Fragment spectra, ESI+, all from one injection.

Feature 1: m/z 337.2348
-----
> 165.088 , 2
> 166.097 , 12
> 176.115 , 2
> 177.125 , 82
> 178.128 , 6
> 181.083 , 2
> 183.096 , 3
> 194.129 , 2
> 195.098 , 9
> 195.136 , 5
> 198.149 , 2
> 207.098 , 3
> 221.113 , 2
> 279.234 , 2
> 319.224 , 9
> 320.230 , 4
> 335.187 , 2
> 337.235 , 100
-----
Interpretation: Likely formula C18H34O4 ([M+Na]+, ion C18H34NaO4+). RT = 6.4 min.
Peaks:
337.235 C18H34NaO4+ (precursor)
319.224 C18H32NaO3+ loss of H2O
195.098 C9H16NaO3+ loss of C9H18O

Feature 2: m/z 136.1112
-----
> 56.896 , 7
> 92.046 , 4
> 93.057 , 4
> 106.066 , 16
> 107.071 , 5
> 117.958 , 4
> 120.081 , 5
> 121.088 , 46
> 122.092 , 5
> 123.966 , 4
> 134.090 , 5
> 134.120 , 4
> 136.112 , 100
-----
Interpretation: Ion formula C9H14N+; adduct and structure open. RT = 10.2 min.
Peaks:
136.112 C9H14N+ (precursor)
120.081 C8H10N+ loss of CH4
106.066 C7H8N+ loss of C2H6

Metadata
Sample origin: Cyanobacteria
Mass spectrometer: maXis
Preparation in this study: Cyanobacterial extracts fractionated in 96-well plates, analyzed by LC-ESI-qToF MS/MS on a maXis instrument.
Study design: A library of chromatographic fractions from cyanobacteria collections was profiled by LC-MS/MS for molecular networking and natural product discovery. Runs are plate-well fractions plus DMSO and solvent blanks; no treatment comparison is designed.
Sample: method: LC-ESI-qToF MS/MS, maXis
Data set: Cyanobacteria
